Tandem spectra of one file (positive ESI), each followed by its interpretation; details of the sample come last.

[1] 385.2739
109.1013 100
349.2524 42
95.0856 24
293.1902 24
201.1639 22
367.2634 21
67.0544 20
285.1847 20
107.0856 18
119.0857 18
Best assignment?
Composition C25H37O3+; not identified further. Class: Prenol lipids. Retention time: 7.3 min.
Annotated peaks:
- 367.2634 = C25H35O2+
- 349.2524 = C25H33O+
- 285.1847 = C19H25O2+
- 201.1639 = C15H21+
- 119.0857 = C9H11+
- 109.1013 = C8H13+
- 107.0856 = C8H11+
- 95.0856 = C7H11+
- 67.0544 = C5H7+

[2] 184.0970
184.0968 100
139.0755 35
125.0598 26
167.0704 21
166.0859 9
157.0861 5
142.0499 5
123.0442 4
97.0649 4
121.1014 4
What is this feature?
Ion C9H14NO3+, likely [M+H]+ of C9H13NO3; structure open. Retention time: 7.3 min.
Possible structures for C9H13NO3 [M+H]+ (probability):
- 3-Aipta, CC(=O)C1=C(O)C(C(C)C)NC1=O: 0.20
- none of these: 0.80
Annotated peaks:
- 184.0968 = C9H14NO3+ precursor
- 167.0704 = C9H11O3+
- 166.0859 = C9H12NO2+
- 157.0861 = C8H13O3+
- 142.0499 = C6H8NO3+
- 139.0755 = C8H11O2+
- 125.0598 = C7H9O2+
- 123.0442 = C7H7O2+
- 97.0649 = C6H9O+

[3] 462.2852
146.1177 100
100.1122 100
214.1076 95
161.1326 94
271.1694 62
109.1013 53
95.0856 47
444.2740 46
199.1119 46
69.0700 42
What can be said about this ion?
Composition C26H40NO6+; not identified further. Retention time: 7.3 min.
Annotated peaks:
- 444.2740 = C26H38NO5+
- 271.1694 = C18H23O2+
- 214.1076 = C10H16NO4+
- 199.1119 = C14H15O+
- 161.1326 = C12H17+
- 146.1177 = C7H16NO2+
- 109.1013 = C8H13+
- 100.1122 = C6H14N+
- 95.0856 = C7H11+
- 69.0700 = C5H9+

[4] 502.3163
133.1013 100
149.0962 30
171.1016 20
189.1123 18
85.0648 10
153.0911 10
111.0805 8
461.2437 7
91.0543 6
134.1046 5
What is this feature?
[M+NH4]+ of C29H40O6; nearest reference CCCc1ccc(C2OC(C(O)CO)C3OC(c4ccc(CCC)cc4)OC(CCC)C3O2)cc1, or a close isomer. (Benzenoids > Benzene and substituted derivatives). Retention time: 7.8 min.
Annotated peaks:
- 189.1123 = C9H17O4+
- 171.1016 = C9H15O3+
- 153.0911 = C9H13O2+
- 149.0962 = C10H13O+
- 133.1013 = C10H13+
- 91.0543 = C7H7+
- 85.0648 = C5H9O+

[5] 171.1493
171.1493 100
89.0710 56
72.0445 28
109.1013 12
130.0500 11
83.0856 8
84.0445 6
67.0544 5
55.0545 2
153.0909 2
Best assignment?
Ion C9H19N2O+, likely [M+H]+ of C9H18N2O; structure open. Retention time: 7.4 min.
Possible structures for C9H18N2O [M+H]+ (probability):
- 3-Cyclohexyl-1,1-dimethylurea, CN(C)C(=O)NC1CCCCC1: 0.14
- none of these: 0.86
Annotated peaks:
- 171.1493 = C9H19N2O+ precursor
- 109.1013 = C8H13+
- 89.0710 = C3H9N2O+
- 84.0445 = C4H6NO+
- 83.0856 = C6H11+
- 72.0445 = C3H6NO+
- 67.0544 = C5H7+
- 55.0545 = C4H7+

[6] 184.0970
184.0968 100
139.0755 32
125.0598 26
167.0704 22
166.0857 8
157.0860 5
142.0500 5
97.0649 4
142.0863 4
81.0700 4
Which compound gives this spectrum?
Ion C9H14NO3+, likely [M+H]+ of C9H13NO3; structure open. Retention time: 7.6 min.
Possible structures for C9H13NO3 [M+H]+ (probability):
- 3-Aipta, CC(=O)C1=C(O)C(C(C)C)NC1=O: 0.20
- none of these: 0.80
Annotated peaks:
- 184.0968 = C9H14NO3+ precursor
- 167.0704 = C9H11O3+
- 166.0857 = C9H12NO2+
- 157.0860 = C8H13O3+
- 142.0863 = C7H12NO2+
- 142.0500 = C6H8NO3+
- 139.0755 = C8H11O2+
- 125.0598 = C7H9O2+
- 97.0649 = C6H9O+
- 81.0700 = C6H9+

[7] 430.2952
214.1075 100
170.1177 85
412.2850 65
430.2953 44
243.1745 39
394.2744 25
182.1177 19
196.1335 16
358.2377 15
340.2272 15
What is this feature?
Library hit: CCC(C)c1c(O)c(C(=O)C2C3C(C)CC(C)CC3C=CC2C2(C)OC2C)c(O)n1C; C26H39NO4; [M+H]+. Retention time: 7.6 min.
Annotated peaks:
- 430.2953 = C26H40NO4+ precursor
- 412.2850 = C26H38NO3+
- 394.2744 = C26H36NO2+
- 358.2377 = C22H32NO3+ (piece *C1C=CC2CC(C)CC(C)C2C1C(=O)c1c(O)c(C(C)CC)n(C)c1O)
- 340.2272 = C22H30NO2+
- 243.1745 = C17H23O+
- 214.1075 = C10H16NO4+
- 196.1335 = C11H18NO2+
- 182.1177 = C10H16NO2+
- 170.1177 = C9H16NO2+ (piece *c1c(O)c(C(C)CC)n(C)c1O)

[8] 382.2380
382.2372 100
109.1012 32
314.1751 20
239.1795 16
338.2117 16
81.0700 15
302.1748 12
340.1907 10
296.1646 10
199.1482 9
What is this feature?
Composition C24H32NO3+; not identified further. Retention time: 7.5 min.
Annotated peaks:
- 382.2372 = C24H32NO3+ precursor
- 340.1907 = C21H26NO3+
- 338.2117 = C22H28NO2+
- 314.1751 = C19H24NO3+
- 302.1748 = C18H24NO3+
- 296.1646 = C19H22NO2+
- 239.1795 = C18H23+
- 199.1482 = C15H19+
- 109.1012 = C8H13+
- 81.0700 = C6H9+

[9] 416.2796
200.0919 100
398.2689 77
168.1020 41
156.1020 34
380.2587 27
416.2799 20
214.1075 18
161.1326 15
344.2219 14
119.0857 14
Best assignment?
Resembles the [M+H]+ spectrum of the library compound (CCC(C)c1c(O)c(C(=O)C2C3C(C)CC(C)CC3C=CC2C2(C)OC2C)c(O)n1C, m/z 430.2952); the precursor differs by -CH2. So [M+H]+ of C25H37NO4. Reads as one CH2 fewer (demethylated form or lower homolog). The link is tentative. Retention time: 7.4 min.
Annotated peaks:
- 416.2799 = C25H38NO4+ precursor
- 398.2689 = C25H36NO3+
- 380.2587 = C25H34NO2+
- 344.2219 = C21H30NO3+
- 214.1075 = C10H16NO4+
- 200.0919 = C9H14NO4+
- 168.1020 = C9H14NO2+
- 161.1326 = C12H17+
- 156.1020 = C8H14NO2+
- 119.0857 = C9H11+

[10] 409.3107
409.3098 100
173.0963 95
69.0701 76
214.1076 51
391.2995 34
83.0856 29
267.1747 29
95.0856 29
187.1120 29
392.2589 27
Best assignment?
Composition C28H41O2+; not identified further. Retention time: 7.5 min.
Annotated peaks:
- 409.3098 = C28H41O2+ precursor
- 391.2995 = C28H39O+
- 267.1747 = C19H23O+
- 187.1120 = C13H15O+
- 173.0963 = C12H13O+
- 95.0856 = C7H11+
- 83.0856 = C6H11+
- 69.0701 = C5H9+

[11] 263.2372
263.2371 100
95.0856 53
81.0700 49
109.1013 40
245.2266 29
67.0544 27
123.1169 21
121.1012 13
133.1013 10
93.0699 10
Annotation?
Composition C18H31O+; not identified further. Class: Fatty Acyls. Retention time: 7.5 min.
Annotated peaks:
- 263.2371 = C18H31O+ precursor
- 245.2266 = C18H29+
- 133.1013 = C10H13+
- 123.1169 = C9H15+
- 121.1012 = C9H13+
- 109.1013 = C8H13+
- 95.0856 = C7H11+
- 93.0699 = C7H9+
- 81.0700 = C6H9+
- 67.0544 = C5H7+

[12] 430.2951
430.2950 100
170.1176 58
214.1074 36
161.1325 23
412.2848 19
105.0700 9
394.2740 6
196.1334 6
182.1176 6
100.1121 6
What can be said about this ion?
Level 3: C26H39NO4 | [M+H]+ | CCC(C)c1c(O)c(C(=O)C2C3C(C)CC(C)CC3C=CC2C2(C)OC2C)c(O)n1C or isomer. Retention time: 7.4 min.
Annotated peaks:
- 430.2950 = C26H40NO4+ precursor
- 412.2848 = C26H38NO3+
- 394.2740 = C26H36NO2+
- 214.1074 = C10H16NO4+
- 196.1334 = C11H18NO2+
- 182.1176 = C10H16NO2+
- 170.1176 = C9H16NO2+
- 161.1325 = C12H17+
- 105.0700 = C8H9+
- 100.1121 = C6H14N+

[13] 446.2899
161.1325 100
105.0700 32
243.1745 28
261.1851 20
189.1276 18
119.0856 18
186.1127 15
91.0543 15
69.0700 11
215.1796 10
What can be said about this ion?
Composition C26H40NO5+; not identified further. Retention time: 7.7 min.
Annotated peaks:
- 261.1851 = C17H25O2+
- 243.1745 = C17H23O+
- 215.1796 = C16H23+
- 189.1276 = C13H17O+
- 186.1127 = C9H16NO3+
- 161.1325 = C12H17+
- 119.0856 = C9H11+
- 105.0700 = C8H9+
- 91.0543 = C7H7+
- 69.0700 = C5H9+

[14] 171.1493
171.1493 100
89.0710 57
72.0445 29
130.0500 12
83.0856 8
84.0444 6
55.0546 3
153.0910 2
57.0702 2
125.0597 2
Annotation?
Ion C9H19N2O+, likely [M+H]+ of C9H18N2O; structure open. Retention time: 7.7 min.
Possible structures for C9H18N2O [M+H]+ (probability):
- 3-Cyclohexyl-1,1-dimethylurea, CN(C)C(=O)NC1CCCCC1: 0.14
- none of these: 0.86
Annotated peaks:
- 171.1493 = C9H19N2O+ precursor
- 89.0710 = C3H9N2O+
- 84.0444 = C4H6NO+
- 83.0856 = C6H11+
- 72.0445 = C3H6NO+
- 55.0546 = C4H7+

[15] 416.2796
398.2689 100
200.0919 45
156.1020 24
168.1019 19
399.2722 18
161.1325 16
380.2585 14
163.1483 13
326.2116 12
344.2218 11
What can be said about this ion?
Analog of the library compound (CCC(C)c1c(O)c(C(=O)C2C3C(C)CC(C)CC3C=CC2C2(C)OC2C)c(O)n1C); mass difference -14.0157, -CH2. Ion C25H38NO4+, neutral C25H37NO4. Most simply one CH2 fewer (demethylated form or lower homolog), position undetermined. The formula is firmer than the structure. Retention time: 7.7 min.
Annotated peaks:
- 398.2689 = C25H36NO3+
- 380.2585 = C25H34NO2+
- 344.2218 = C21H30NO3+
- 326.2116 = C21H28NO2+
- 200.0919 = C9H14NO4+
- 168.1019 = C9H14NO2+
- 163.1483 = C12H19+
- 161.1325 = C12H17+
- 156.1020 = C8H14NO2+

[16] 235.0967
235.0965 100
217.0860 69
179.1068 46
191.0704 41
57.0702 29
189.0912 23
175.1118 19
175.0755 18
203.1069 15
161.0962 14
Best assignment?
Composition C13H15O4+; not identified further. Retention time: 7.4 min.
Annotated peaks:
- 235.0965 = C13H15O4+ precursor
- 217.0860 = C13H13O3+
- 191.0704 = C11H11O3+
- 189.0912 = C12H13O2+
- 179.1068 = C11H15O2+
- 175.0755 = C11H11O2+
- 161.0962 = C11H13O+
- 57.0702 = C4H9+

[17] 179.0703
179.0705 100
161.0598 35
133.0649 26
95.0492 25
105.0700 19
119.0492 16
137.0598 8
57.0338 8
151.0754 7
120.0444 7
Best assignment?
Ion C10H11O3+, likely [M+H]+ of C10H10O3; structure open. Retention time: 7.4 min.
Annotated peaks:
- 179.0705 = C10H11O3+ precursor
- 161.0598 = C10H9O2+
- 151.0754 = C9H11O2+
- 137.0598 = C8H9O2+
- 133.0649 = C9H9O+
- 119.0492 = C8H7O+
- 105.0700 = C8H9+
- 95.0492 = C6H7O+
- 57.0338 = C3H5O+

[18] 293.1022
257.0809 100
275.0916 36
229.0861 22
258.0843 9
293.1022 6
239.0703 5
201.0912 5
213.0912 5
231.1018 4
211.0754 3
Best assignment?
C15H16O6, seen as [M+H]+. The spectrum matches Altenuene, COc1cc(O)c2c(c1)C1=CC(O)C(O)CC1(C)OC2=O (MSI level 2). Isomers are not excluded. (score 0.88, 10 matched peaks). Retention time: 7.4 min.
Annotated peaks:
- 293.1022 = C15H17O6+ precursor
- 275.0916 = C15H15O5+
- 257.0809 = C15H13O4+
- 239.0703 = C15H11O3+
- 231.1018 = C14H15O3+
- 229.0861 = C14H13O3+
- 213.0912 = C14H13O2+

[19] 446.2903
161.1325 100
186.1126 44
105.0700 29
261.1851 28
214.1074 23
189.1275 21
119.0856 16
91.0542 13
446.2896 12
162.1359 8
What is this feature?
Composition C26H40NO5+; not identified further. Retention time: 7.5 min.
Annotated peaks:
- 446.2896 = C26H40NO5+ precursor
- 261.1851 = C17H25O2+
- 214.1074 = C10H16NO4+
- 189.1275 = C13H17O+
- 186.1126 = C9H16NO3+
- 161.1325 = C12H17+
- 119.0856 = C9H11+
- 105.0700 = C8H9+
- 91.0542 = C7H7+

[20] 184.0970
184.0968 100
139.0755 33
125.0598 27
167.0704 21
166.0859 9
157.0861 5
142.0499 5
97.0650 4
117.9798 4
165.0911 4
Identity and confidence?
Composition C9H14NO3+; not identified further. Retention time: 7.4 min.
Annotated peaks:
- 184.0968 = C9H14NO3+ precursor
- 167.0704 = C9H11O3+
- 166.0859 = C9H12NO2+
- 157.0861 = C8H13O3+
- 142.0499 = C6H8NO3+
- 139.0755 = C8H11O2+
- 125.0598 = C7H9O2+
- 97.0650 = C6H9O+

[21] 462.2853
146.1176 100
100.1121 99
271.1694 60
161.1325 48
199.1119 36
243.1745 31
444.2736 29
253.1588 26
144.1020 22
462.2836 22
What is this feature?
Composition C26H40NO6+; not identified further. Retention time: 7.5 min.
Annotated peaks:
- 462.2836 = C26H40NO6+ precursor
- 444.2736 = C26H38NO5+
- 271.1694 = C18H23O2+
- 253.1588 = C18H21O+
- 243.1745 = C17H23O+
- 199.1119 = C14H15O+
- 161.1325 = C12H17+
- 146.1176 = C7H16NO2+
- 144.1020 = C7H14NO2+
- 100.1121 = C6H14N+

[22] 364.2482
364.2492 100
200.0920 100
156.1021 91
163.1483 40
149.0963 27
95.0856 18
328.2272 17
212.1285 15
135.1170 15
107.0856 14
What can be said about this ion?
Composition C21H34NO4+; not identified further. Retention time: 7.6 min.
Annotated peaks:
- 364.2492 = C21H34NO4+ precursor
- 328.2272 = C21H30NO2+
- 212.1285 = C11H18NO3+
- 200.0920 = C9H14NO4+
- 163.1483 = C12H19+
- 156.1021 = C8H14NO2+
- 149.0963 = C10H13O+
- 135.1170 = C10H15+
- 107.0856 = C8H11+
- 95.0856 = C7H11+

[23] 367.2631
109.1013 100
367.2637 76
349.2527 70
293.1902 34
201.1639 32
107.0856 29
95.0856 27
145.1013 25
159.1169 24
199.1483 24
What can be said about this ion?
Composition C25H35O2+; not identified further. Class: Prenol lipids. Retention time: 7.5 min.
Annotated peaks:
- 367.2637 = C25H35O2+ precursor
- 349.2527 = C25H33O+
- 293.1902 = C21H25O+
- 201.1639 = C15H21+
- 199.1483 = C15H19+
- 159.1169 = C12H15+
- 145.1013 = C11H13+
- 109.1013 = C8H13+
- 107.0856 = C8H11+
- 95.0856 = C7H11+

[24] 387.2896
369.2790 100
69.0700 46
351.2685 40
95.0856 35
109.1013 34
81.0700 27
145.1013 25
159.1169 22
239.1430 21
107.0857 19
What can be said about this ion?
Ion C25H39O3+, likely [M+H]+ of C25H38O3; structure open. Class: Prenol lipids. Retention time: 7.6 min.
Possible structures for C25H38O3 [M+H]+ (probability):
- 6-epi-ophiobolin C, CC(C)=CCCC(C)C1CCC2(C)CC3C(C(=O)CC3(C)O)C(C=O)=CCC12: 0.27
- CC(C)=CC=CC(C)C1CCC2(C)CC3C4C(=CCC12)COC4(O)CC3(C)O: 0.03
- CC1=CC(=O)C2C(CO)=CCC3C(C(C)CC=CC(C)(C)O)CCC3(C)CC12: 0.03
- CC(C)=CCCC(C)C1(O)CCC2(C)CC3C(C)=CC(=O)C3C(CO)=CCC21 (in silico): 0.03
- none of these: 0.64
Annotated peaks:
- 369.2790 = C25H37O2+
- 351.2685 = C25H35O+
- 159.1169 = C12H15+
- 145.1013 = C11H13+
- 109.1013 = C8H13+
- 107.0857 = C8H11+
- 95.0856 = C7H11+
- 81.0700 = C6H9+
- 69.0700 = C5H9+

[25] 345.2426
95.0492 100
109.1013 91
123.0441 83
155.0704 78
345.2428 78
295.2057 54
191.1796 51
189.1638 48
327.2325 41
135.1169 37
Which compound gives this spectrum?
Composition C22H33O3+; not identified further. Class: Prenol lipids. Retention time: 7.5 min.
Annotated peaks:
- 345.2428 = C22H33O3+ precursor
- 327.2325 = C22H31O2+
- 295.2057 = C21H27O+
- 191.1796 = C14H23+
- 189.1638 = C14H21+
- 155.0704 = C8H11O3+
- 135.1169 = C10H15+
- 123.0441 = C7H7O2+
- 109.1013 = C8H13+
- 95.0492 = C6H7O+

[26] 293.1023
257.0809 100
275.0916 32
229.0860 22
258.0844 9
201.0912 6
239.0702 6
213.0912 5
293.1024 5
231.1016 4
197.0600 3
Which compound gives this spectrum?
Putatively Altenuene (C15H16O6, [M+H]+): COc1cc(O)c2c(c1)C1=CC(O)C(O)CC1(C)OC2=O. Retention time: 7.8 min.
Annotated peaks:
- 293.1024 = C15H17O6+ precursor
- 275.0916 = C15H15O5+
- 257.0809 = C15H13O4+
- 239.0702 = C15H11O3+
- 231.1016 = C14H15O3+
- 229.0860 = C14H13O3+
- 213.0912 = C14H13O2+
- 201.0912 = C13H13O2+
- 197.0600 = C13H9O2+

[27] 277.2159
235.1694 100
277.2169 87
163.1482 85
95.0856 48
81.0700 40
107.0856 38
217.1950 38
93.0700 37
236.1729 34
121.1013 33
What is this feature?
Composition C18H29O2+; not identified further. Retention time: 7.3 min.
Annotated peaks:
- 277.2169 = C18H29O2+ precursor
- 235.1694 = C15H23O2+
- 217.1950 = C16H25+
- 163.1482 = C12H19+
- 121.1013 = C9H13+
- 107.0856 = C8H11+
- 95.0856 = C7H11+
- 93.0700 = C7H9+
- 81.0700 = C6H9+

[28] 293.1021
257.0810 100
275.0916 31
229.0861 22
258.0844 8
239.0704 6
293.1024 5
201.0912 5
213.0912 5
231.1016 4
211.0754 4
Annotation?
[M+H]+ of Altenuene (C15H16O6); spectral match. COc1cc(O)c2c(c1)C1=CC(O)C(O)CC1(C)OC2=O. Belongs to Organoheterocyclic compounds > Benzopyrans. Retention time: 7.6 min.
Annotated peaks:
- 293.1024 = C15H17O6+ precursor
- 275.0916 = C15H15O5+
- 257.0810 = C15H13O4+
- 239.0704 = C15H11O3+
- 231.1016 = C14H15O3+
- 229.0861 = C14H13O3+
- 213.0912 = C14H13O2+
- 211.0754 = C14H11O2+
- 201.0912 = C13H13O2+

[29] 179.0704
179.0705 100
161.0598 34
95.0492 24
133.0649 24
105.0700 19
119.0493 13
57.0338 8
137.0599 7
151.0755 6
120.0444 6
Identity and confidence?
Ion C10H11O3+, likely [M+H]+ of C10H10O3; structure open. Retention time: 7.2 min.
Annotated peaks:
- 179.0705 = C10H11O3+ precursor
- 161.0598 = C10H9O2+
- 151.0755 = C9H11O2+
- 137.0599 = C8H9O2+
- 133.0649 = C9H9O+
- 119.0493 = C8H7O+
- 105.0700 = C8H9+
- 95.0492 = C6H7O+
- 57.0338 = C3H5O+

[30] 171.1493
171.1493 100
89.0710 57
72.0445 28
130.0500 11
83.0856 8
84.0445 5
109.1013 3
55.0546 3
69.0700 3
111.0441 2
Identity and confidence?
Ion C9H19N2O+, likely [M+H]+ of C9H18N2O; structure open. Retention time: 7.5 min.
Possible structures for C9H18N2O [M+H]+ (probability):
- 3-Cyclohexyl-1,1-dimethylurea, CN(C)C(=O)NC1CCCCC1: 0.14
- none of these: 0.86
Annotated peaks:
- 171.1493 = C9H19N2O+ precursor
- 109.1013 = C8H13+
- 89.0710 = C3H9N2O+
- 84.0445 = C4H6NO+
- 83.0856 = C6H11+
- 72.0445 = C3H6NO+
- 69.0700 = C5H9+
- 55.0546 = C4H7+

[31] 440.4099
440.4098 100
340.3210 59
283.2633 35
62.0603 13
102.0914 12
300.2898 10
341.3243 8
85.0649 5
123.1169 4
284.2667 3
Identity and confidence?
Ion C27H54NO3+, likely [M+H]+ of C27H53NO3; structure open. Class: Fatty Acyls. Retention time: 7.2 min.
Possible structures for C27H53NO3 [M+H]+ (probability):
- CCCCCCCCCCCCCCCC(=O)OCCN1C(C)(C)CC(O)CC1(C)C (in silico): 0.20
- none of these: 0.80
Annotated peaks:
- 440.4098 = C27H54NO3+ precursor
- 340.3210 = C21H42NO2+
- 300.2898 = C18H38NO2+
- 283.2633 = C18H35O2+
- 123.1169 = C9H15+
- 102.0914 = C5H12NO+
- 85.0649 = C5H9O+
- 62.0603 = C2H8NO+

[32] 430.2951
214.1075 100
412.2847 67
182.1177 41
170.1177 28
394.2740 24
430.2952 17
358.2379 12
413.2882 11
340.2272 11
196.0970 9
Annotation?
Level 2: C26H39NO4 | [M+H]+ | CCC(C)c1c(O)c(C(=O)C2C3C(C)CC(C)CC3C=CC2C2(C)OC2C)c(O)n1C. Retention time: 7.7 min.
Annotated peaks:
- 430.2952 = C26H40NO4+ precursor
- 412.2847 = C26H38NO3+
- 394.2740 = C26H36NO2+
- 358.2379 = C22H32NO3+ (piece *C1C=CC2CC(C)CC(C)C2C1C(=O)c1c(O)c(C(C)CC)n(C)c1O)
- 340.2272 = C22H30NO2+
- 214.1075 = C10H16NO4+
- 196.0970 = C10H14NO3+ (piece *C(=O)c1c(O)c(C(C)CC)n(C)c1O)
- 182.1177 = C10H16NO2+
- 170.1177 = C9H16NO2+ (piece *c1c(O)c(C(C)CC)n(C)c1O)

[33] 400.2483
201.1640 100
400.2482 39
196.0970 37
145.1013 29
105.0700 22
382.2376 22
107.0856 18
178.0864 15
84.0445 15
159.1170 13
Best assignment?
C24H33NO4, [M+H]+: Altersetin or an isomer (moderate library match). CC=CC=CC1C=CC2CC(C)CCC2C1(C)C(O)=C1C(=O)C(C(C)O)N=C1O Ambiguous: CC=CC=CC1C=CC2CC(C)CCC2C1(C)C(=O)c1c(O)[nH]c(C(C)O)c1O fits too. Retention time: 7.3 min.
Annotated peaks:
- 400.2482 = C24H34NO4+ precursor
- 382.2376 = C24H32NO3+
- 201.1640 = C15H21+
- 196.0970 = C10H14NO3+
- 178.0864 = C10H12NO2+
- 159.1170 = C12H15+
- 145.1013 = C11H13+
- 107.0856 = C8H11+
- 105.0700 = C8H9+
- 84.0445 = C4H6NO+

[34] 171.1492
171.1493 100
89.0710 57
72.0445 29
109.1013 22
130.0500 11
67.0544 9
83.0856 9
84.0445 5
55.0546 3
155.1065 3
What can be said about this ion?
Ion C9H19N2O+, likely [M+H]+ of C9H18N2O; structure open. Retention time: 7.2 min.
Possible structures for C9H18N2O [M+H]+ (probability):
- 3-Cyclohexyl-1,1-dimethylurea, CN(C)C(=O)NC1CCCCC1: 0.14
- none of these: 0.86
Annotated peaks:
- 171.1493 = C9H19N2O+ precursor
- 109.1013 = C8H13+
- 89.0710 = C3H9N2O+
- 84.0445 = C4H6NO+
- 83.0856 = C6H11+
- 72.0445 = C3H6NO+
- 67.0544 = C5H7+
- 55.0546 = C4H7+

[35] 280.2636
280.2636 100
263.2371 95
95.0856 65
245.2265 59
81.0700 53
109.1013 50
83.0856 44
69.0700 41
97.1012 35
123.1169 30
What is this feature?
Composition C18H34NO+; not identified further. Class: Fatty Acyls. Retention time: 7.4 min.
Annotated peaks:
- 280.2636 = C18H34NO+ precursor
- 263.2371 = C18H31O+
- 245.2265 = C18H29+
- 123.1169 = C9H15+
- 109.1013 = C8H13+
- 97.1012 = C7H13+
- 95.0856 = C7H11+
- 83.0856 = C6H11+
- 81.0700 = C6H9+
- 69.0700 = C5H9+

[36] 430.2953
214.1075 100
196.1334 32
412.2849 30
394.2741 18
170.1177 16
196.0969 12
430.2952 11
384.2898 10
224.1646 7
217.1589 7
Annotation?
Composition C26H40NO4+; not identified further. Retention time: 7.2 min.
Annotated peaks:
- 430.2952 = C26H40NO4+ precursor
- 412.2849 = C26H38NO3+
- 394.2741 = C26H36NO2+
- 384.2898 = C25H38NO2+
- 224.1646 = C13H22NO2+
- 217.1589 = C15H21O+
- 214.1075 = C10H16NO4+
- 196.1334 = C11H18NO2+
- 196.0969 = C10H14NO3+
- 170.1177 = C9H16NO2+

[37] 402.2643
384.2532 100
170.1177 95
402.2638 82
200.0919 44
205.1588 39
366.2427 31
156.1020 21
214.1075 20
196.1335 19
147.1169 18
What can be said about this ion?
Ion C24H36NO4+, likely [M+H]+ of C24H35NO4; structure open. Retention time: 7.6 min.
Possible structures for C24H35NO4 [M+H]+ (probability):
- CC1=CC2CCCC(C)C2C(C(O)=C2C(=O)C(C(C)C)N(C)C2=O)C1C1OC1C: 0.08
- CC(C)C1C(=O)C(=C(O)C2C3C(C)CCCC3C=CC2C2(C)OC2C)C(=O)N1C (in silico): 0.03
- none of these: 0.89
Annotated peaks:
- 402.2638 = C24H36NO4+ precursor
- 384.2532 = C24H34NO3+
- 366.2427 = C24H32NO2+
- 214.1075 = C10H16NO4+
- 205.1588 = C14H21O+
- 200.0919 = C9H14NO4+
- 196.1335 = C11H18NO2+
- 170.1177 = C9H16NO2+
- 156.1020 = C8H14NO2+
- 147.1169 = C11H15+

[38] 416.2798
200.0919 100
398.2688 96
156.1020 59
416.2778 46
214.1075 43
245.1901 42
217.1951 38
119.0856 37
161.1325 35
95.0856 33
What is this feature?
Ion C25H38NO4+, likely [M+H]+ of C25H37NO4; structure open. Retention time: 7.5 min.
Possible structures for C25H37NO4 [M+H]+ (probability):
- CC1CC(C)C2C(C=CC(C3(C)OC3C)C2C(=O)C2=C(O)C(C(C)C)N(C)C2=O)C1: 0.13
- none of these: 0.87
Annotated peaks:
- 416.2778 = C25H38NO4+ precursor
- 398.2688 = C25H36NO3+
- 245.1901 = C17H25O+
- 217.1951 = C16H25+
- 214.1075 = C10H16NO4+
- 200.0919 = C9H14NO4+
- 161.1325 = C12H17+
- 156.1020 = C8H14NO2+
- 119.0856 = C9H11+
- 95.0856 = C7H11+

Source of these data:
Source: Alternaria
Instrument: Q Exactive
Study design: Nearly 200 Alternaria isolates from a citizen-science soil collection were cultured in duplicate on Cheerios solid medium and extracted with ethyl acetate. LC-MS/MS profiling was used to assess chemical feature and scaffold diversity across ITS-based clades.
Time: 3 weeks
Method: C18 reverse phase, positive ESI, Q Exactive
Extract: ethyl acetate
Material: fungal culture extract
Data set: Chemical and Genetic Fungal Diversity
Tags: LCMS, ALTERNARIA
Repository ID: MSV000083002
